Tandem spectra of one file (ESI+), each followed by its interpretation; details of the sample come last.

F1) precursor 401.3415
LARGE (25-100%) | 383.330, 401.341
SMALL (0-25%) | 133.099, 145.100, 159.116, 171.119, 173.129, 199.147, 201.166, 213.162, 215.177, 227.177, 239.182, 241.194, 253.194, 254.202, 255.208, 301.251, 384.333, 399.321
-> The ion is C27H45O2+. Class: Steroids and steroid derivatives. (p = 1.00). Retention time: 331 s.
Structure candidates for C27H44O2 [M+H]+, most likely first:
- 25% alfacalcidol, C=C1C(=CC=C2CCCC3(C)C2CCC3C(C)CCCC(C)C)CC(O)CC1O
- 16% cholesta-5,7-dien-3beta,25-diol, CC(CCCC(C)(C)O)C1CCC2C3=CC=C4CC(O)CCC4(C)C3CCC21C
- 10% 7-Dehydrocholesterol 5,6-oxide, CC(C)CCCC(C)C1CCC2C3=CC4OC45CC(O)CCC5(C)C3CCC21C
- 3% CC(C)CCCC(C)C1CCC2C3=CCC4CC(O)CCC4(C)C34OC4CC21C
- 46% none of these
Peak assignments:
- 145.100 C11H13+
- 159.116 C12H15+
- 213.162 C16H21+ loss of C11H24O2
- 227.177 C17H23+ loss of C10H22O2
- 255.208 C19H27+ loss of C8H18O2
- 383.330 C27H43O+ loss of H2O
- 401.341 precursor

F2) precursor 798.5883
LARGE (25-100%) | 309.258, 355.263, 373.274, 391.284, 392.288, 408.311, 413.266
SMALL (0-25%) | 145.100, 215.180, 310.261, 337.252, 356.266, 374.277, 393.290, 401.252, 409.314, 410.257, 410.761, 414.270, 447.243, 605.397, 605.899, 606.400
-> The ion is C48H80NO8+. Another ion of the same compound would help confirm this. (p = 0.92). Retention time: 297 s.
Peak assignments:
- 337.252 C24H33O+
- 373.274 C27H35N+•
- 391.284 C27H37NO+•
- 401.252 C21H37O7+
- 413.266 C26H37O4+

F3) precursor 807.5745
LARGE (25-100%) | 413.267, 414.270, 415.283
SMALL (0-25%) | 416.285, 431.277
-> The ion is C48H80NaO8+. Class: Steroids and steroid derivatives. (p = 0.96). Retention time: 294 s.
Peak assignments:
- 413.267 C26H37O4+
- 415.283 C26H39O4+
- 431.277 C26H39O5+

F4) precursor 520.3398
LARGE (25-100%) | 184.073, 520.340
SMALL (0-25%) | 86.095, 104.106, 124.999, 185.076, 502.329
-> [M+H]+ of LPC 18:2, C26H50NO7P (rule-based lipid annotation). Retention time: 333 s.
Peak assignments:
- 86.095 C5H12N+
- 104.106 C5H14NO+
- 124.999 C2H6O4P+
- 184.073 C5H15NO4P+
- 520.340 precursor

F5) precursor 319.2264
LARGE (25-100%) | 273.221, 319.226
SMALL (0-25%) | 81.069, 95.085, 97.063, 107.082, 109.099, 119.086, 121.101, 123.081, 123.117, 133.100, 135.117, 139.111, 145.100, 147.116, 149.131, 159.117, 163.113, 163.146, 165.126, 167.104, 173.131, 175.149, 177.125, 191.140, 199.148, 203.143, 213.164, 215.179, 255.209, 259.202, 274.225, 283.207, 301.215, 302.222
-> C20H31O3+; most likely C20H30O3 as [M+H]+. No structure assigned. Class: Prenol lipids. (p = 0.92). Retention time: 311 s.
Structure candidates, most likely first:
- 23% Isosteviol, CC12CCC3C(CCC4C(C)(C(=O)O)CCCC34C)(CC1=O)C2 as [M+H]+
- 12% Steviol, C=C1CC23CCC4C(C)(C(=O)O)CCCC4(C)C2CCC1(O)C3 as [M+H]+
- 8% C=C1CCC2C(C)(C(=O)O)CCCC2(C)C1CCC(=CCO)CO as [M+H-H2O]+
- 57% none of these
Peak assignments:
- 81.069 C6H9+
- 95.085 C7H11+
- 119.086 C9H11+
- 121.101 C9H13+ loss of C11H18O3
- 123.117 C9H15+ loss of C11H16O3
- 133.100 C10H13+ loss of C10H18O3
- 135.117 C10H15+ loss of C10H16O3
- 139.111 C9H15O+ loss of C11H16O2
- 145.100 C11H13+ loss of C9H18O3
- 147.116 C11H15+ loss of C9H16O3
- 159.117 C12H15+ loss of C8H16O3
- 165.126 C11H17O+ loss of C9H14O2
- 173.131 C13H17+ loss of C7H14O3
- 255.209 C19H27+ loss of CH2O2 + H2O
- 273.221 C19H29O+ loss of CH2O2
- 301.215 C20H29O2+ loss of H2O
- 302.222 C20H30O2+•
- 319.226 precursor

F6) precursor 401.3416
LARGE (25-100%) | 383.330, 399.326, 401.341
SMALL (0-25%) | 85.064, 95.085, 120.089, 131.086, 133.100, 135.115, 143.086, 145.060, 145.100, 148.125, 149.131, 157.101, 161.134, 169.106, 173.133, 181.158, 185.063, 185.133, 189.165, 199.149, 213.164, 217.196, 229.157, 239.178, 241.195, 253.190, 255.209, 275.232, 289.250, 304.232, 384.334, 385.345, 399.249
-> The ion is C27H45O2+. Class: Steroids and steroid derivatives. (p = 1.00). Retention time: 328 s.
Structure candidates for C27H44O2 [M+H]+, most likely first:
- 18% alfacalcidol, C=C1C(=CC=C2CCCC3(C)C2CCC3C(C)CCCC(C)C)CC(O)CC1O
- 9% Cholesta-5,7-diene-1,3-diol, CC(C)CCCC(C)C1CCC2C3=CC=C4CC(O)CC(O)C4(C)C3CCC21C
- 8% 7-Dehydrocholesterol 5,6-oxide, CC(C)CCCC(C)C1CCC2C3=CC4OC45CC(O)CCC5(C)C3CCC21C
- 4% CC(C)CCCC(C)C1C(=O)CC2C3CC=C4CC(O)CCC4(C)C3CCC21C
- 61% none of these
Peak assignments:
- 85.064 C5H9O+
- 95.085 C7H11+
- 133.100 C10H13+
- 135.115 C10H15+
- 145.100 C11H13+
- 149.131 C11H17+
- 157.101 C12H13+
- 181.158 C12H21O+
- 229.157 C16H21O+ loss of C11H24O
- 255.209 C19H27+ loss of C8H18O2
- 289.250 C20H33O+ loss of C7H12O
- 383.330 C27H43O+ loss of H2O
- 401.341 precursor

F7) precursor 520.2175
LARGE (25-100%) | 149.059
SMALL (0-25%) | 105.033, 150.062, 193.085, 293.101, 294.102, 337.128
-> C26H34NO10+; most likely C26H30O10 as [M+NH4]+. No structure assigned. Class: Benzene and substituted derivatives. (p = 0.96). Retention time: 324 s.
Structure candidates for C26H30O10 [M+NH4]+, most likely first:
- 23% O=C(CCC(=O)OCCOCCOC(=O)c1ccccc1)OCCOCCOC(=O)c1ccccc1 (in silico)
- 77% none of these
Peak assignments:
- 105.033 C7H5O+
- 149.059 C9H9O2+
- 193.085 C11H13O3+
- 293.101 C15H17O6+

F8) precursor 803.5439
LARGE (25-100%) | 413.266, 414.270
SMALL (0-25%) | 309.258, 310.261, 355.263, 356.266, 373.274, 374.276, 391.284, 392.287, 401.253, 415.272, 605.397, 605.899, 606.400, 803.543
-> The ion is C48H76NaO8+. Class: Steroids and steroid derivatives. (p = 1.00). Retention time: 295 s.
Peak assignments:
- 413.266 C26H37O4+
- 605.397 C33H58NaO8+ loss of C15H18
- 803.543 precursor

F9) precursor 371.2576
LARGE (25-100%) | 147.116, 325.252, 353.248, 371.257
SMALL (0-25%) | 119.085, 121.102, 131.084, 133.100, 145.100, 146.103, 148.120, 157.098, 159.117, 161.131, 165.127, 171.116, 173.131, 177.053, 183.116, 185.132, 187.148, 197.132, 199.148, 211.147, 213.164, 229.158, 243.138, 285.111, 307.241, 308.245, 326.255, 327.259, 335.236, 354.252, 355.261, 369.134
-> The ion is C24H35O3+. Class: Steroids and steroid derivatives. Possibly formed in the source. (p = 1.00). Retention time: 299 s.
Peak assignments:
- 119.085 C9H11+
- 133.100 C10H13+
- 145.100 C11H13+
- 147.116 C11H15+
- 159.117 C12H15+
- 161.131 C12H17+
- 165.127 C11H17O+
- 171.116 C13H15+
- 173.131 C13H17+ loss of C11H18O3
- 177.053 C10H9O3+ loss of C14H26
- 185.132 C14H17+ loss of C10H18O3
- 197.132 C15H17+ loss of C9H18O3
- 211.147 C16H19+ loss of C8H16O3
- 229.158 C16H21O+ loss of C8H14O2
- 307.241 C23H31+ loss of CH2O2 + H2O
- 325.252 C23H33O+ loss of CH2O2
- 335.236 C24H31O+ loss of 2 H2O
- 371.257 precursor

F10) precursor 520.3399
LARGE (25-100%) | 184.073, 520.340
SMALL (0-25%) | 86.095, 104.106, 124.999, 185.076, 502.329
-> [M+H]+ of LPC 18:2, C26H50NO7P (rule-based lipid annotation). Retention time: 332 s.
Peak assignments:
- 104.106 C5H14NO+
- 124.999 C2H6O4P+
- 184.073 C5H15NO4P+
- 520.340 precursor

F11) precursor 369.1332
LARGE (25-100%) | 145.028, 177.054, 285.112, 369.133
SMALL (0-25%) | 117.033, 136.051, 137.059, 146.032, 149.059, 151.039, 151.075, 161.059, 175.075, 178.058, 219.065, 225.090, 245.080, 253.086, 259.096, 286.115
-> Putatively curcumin (C21H20O6, [M+H]+): COc1cc(C=CC(=O)CC(=O)C=Cc2ccc(O)c(OC)c2)ccc1O The isomer COc1cc(C=CC(=O)C=C(O)C=Cc2ccc(O)c(OC)c2)ccc1O fits about as well. Class: Diarylheptanoids. Retention time: 295 s.
Peak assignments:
- 117.033 C8H5O+
- 137.059 C8H9O2+
- 145.028 C9H5O2+
- 149.059 C9H9O2+
- 151.039 C8H7O3+
- 151.075 C9H11O2+
- 161.059 C10H9O2+
- 175.075 C11H11O2+ loss of C10H10O4
- 177.054 C10H9O3+ loss of C11H12O3
- 219.065 C12H11O4+ loss of C9H10O2
- 225.090 C15H13O2+ loss of C6H8O4
- 245.080 C14H13O4+ loss of C7H8O2
- 253.086 C16H13O3+ loss of C5H8O3
- 285.112 C17H17O4+ loss of C4H4O2
- 369.133 precursor

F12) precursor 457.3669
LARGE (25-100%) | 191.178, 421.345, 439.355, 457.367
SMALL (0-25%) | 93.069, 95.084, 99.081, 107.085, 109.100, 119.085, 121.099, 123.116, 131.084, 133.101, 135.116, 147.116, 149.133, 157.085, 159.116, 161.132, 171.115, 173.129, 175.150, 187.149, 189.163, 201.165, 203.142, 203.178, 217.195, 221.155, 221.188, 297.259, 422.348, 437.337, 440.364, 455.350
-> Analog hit: Panaxadiol | CC1(C)CCCC(C)(C2CCC3(C)C2C(O)CC2C4(C)CCC(O)C(C)(C)C4CCC23C)O1 | [M+H-H2O]+ | delta +13.9793 | +O -H2. Ion formula C30H49O3+. The link is tentative. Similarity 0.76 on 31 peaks. Retention time: 332 s.
Peak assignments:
- 93.069 C7H9+
- 95.084 C7H11+
- 99.081 C6H11O+
- 107.085 C8H11+
- 109.100 C8H13+
- 119.085 C9H11+
- 123.116 C9H15+
- 133.101 C10H13+
- 135.116 C10H15+
- 147.116 C11H15+
- 159.116 C12H15+
- 161.132 C12H17+
- 189.163 C14H21+
- 191.178 C14H23+
- 203.142 C14H19O+
- 203.178 C15H23+
- 217.195 C16H25+
- 421.345 C30H45O+ loss of 2 H2O
- 439.355 C30H47O2+ loss of H2O
- 457.367 precursor

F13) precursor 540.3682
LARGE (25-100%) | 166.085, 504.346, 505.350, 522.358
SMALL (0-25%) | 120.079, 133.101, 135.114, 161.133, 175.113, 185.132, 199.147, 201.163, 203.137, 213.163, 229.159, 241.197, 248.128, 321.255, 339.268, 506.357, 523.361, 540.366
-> Phe-DCA, CC(CCC(=O)NC(Cc1ccccc1)C(=O)O)C1CCC2C3CCC4CC(O)CCC4(C)C3CC(O)C12C or a close isomer (C33H49NO5, [M+H]+). Class: Steroids and steroid derivatives. (p = 0.92). Retention time: 331 s.
Peak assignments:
- 161.133 C12H17+
- 166.085 C9H12NO2+
- 199.147 C15H19+
- 201.163 C15H21+
- 504.346 C33H46NO3+ loss of 2 H2O
- 540.366 precursor

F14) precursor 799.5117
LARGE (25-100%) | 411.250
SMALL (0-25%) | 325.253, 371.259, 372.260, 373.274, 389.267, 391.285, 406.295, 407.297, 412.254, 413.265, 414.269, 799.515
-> The ion is C48H72NaO8+. Class: Steroids and steroid derivatives. (p = 1.00). Retention time: 301 s.
Peak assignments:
- 389.267 C24H37O4+
- 411.250 C26H35O4+
- 413.265 C24H38NaO4+
- 799.515 precursor

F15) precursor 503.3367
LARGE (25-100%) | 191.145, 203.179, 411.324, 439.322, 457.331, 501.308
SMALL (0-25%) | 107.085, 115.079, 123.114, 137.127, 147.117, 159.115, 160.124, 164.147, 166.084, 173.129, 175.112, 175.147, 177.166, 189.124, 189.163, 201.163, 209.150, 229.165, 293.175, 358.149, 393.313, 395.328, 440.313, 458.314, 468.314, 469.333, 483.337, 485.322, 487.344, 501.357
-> The ion is C30H47O6+. (p = 0.98). Retention time: 306 s.
Structure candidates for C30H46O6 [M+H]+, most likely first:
- 26% Medicagenic acid, CC1(C)CCC2(C(=O)O)CCC3(C)C(=CCC4C5(C)CC(O)C(O)C(C)(C(=O)O)C5CCC43C)C2C1
- 6% C=C(CO)C1CCC2(C(=O)O)CCC3(C)C(CCC4C5(C)CCC(O)C(C)(C(=O)O)C5CCC43C)C12
- 68% none of these
Peak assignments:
- 107.085 C8H11+
- 159.115 C12H15+
- 175.112 C12H15O+
- 175.147 C13H19+
- 189.163 C14H21+
- 201.163 C15H21+
- 203.179 C15H23+
- 393.313 C28H41O+ loss of C2H6O5
- 395.328 C28H43O+ loss of C2H4O5
- 411.324 C28H43O2+ loss of C2H4O4
- 457.331 C29H45O4+ loss of CH2O2
- 485.322 C30H45O5+ loss of H2O

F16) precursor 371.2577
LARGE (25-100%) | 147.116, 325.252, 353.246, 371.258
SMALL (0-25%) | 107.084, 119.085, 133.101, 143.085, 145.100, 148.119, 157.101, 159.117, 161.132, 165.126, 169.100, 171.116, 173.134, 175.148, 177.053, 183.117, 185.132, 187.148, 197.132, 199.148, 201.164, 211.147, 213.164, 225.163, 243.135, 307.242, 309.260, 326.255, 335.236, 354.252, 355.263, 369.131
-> The ion is C24H35O3+. Class: Steroids and steroid derivatives. Possibly formed in the source. (p = 1.00). Retention time: 300 s.
Peak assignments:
- 119.085 C9H11+
- 133.101 C10H13+
- 145.100 C11H13+
- 147.116 C11H15+
- 157.101 C12H13+
- 159.117 C12H15+
- 161.132 C12H17+
- 165.126 C11H17O+
- 169.100 C13H13+
- 171.116 C13H15+
- 177.053 C10H9O3+ loss of C14H26
- 183.117 C14H15+ loss of C10H20O3
- 185.132 C14H17+ loss of C10H18O3
- 187.148 C14H19+ loss of C10H16O3
- 197.132 C15H17+ loss of C9H18O3
- 199.148 C15H19+ loss of C9H16O3
- 201.164 C15H21+ loss of C9H14O3
- 211.147 C16H19+ loss of C8H16O3
- 325.252 C23H33O+ loss of CH2O2
- 335.236 C24H31O+ loss of 2 H2O
- 353.246 C24H33O2+ loss of H2O
- 371.258 precursor

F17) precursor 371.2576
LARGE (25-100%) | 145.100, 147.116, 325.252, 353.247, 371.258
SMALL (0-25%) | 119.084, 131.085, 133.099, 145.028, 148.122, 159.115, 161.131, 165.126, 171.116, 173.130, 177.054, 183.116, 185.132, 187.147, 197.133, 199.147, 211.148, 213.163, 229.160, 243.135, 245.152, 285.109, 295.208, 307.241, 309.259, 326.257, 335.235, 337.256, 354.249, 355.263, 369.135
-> The ion is C24H35O3+. Class: Steroids and steroid derivatives. Possibly formed in the source. (p = 1.00). Retention time: 301 s.
Peak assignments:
- 131.085 C10H11+
- 145.028 C9H5O2+
- 145.100 C11H13+
- 147.116 C11H15+
- 159.115 C12H15+
- 165.126 C11H17O+
- 171.116 C13H15+
- 177.054 C10H9O3+ loss of C14H26
- 185.132 C14H17+ loss of C10H18O3
- 187.147 C14H19+ loss of C10H16O3
- 199.147 C15H19+ loss of C9H16O3
- 213.163 C16H21+ loss of C8H14O3
- 245.152 C16H21O2+ loss of C8H14O
- 307.241 C23H31+ loss of CH2O2 + H2O
- 325.252 C23H33O+ loss of CH2O2
- 335.235 C24H31O+ loss of 2 H2O
- 371.258 precursor

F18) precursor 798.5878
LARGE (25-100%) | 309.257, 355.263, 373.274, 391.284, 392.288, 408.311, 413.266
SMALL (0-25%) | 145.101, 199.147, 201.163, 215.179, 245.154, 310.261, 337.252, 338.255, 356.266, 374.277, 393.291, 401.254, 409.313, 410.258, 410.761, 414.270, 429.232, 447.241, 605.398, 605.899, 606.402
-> The ion is C48H80NO8+. Another ion of the same compound would help confirm this. (p = 0.92). Retention time: 295 s.
Peak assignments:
- 373.274 C27H35N+•
- 391.284 C27H37NO+•
- 413.266 C26H37O4+

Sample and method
Sample origin: Homo sapiens
Mass spectrometer: maXis
Material: feces
Project: Danone fermentation study
Keywords: fecal, fermentation, fermented foods
MassIVE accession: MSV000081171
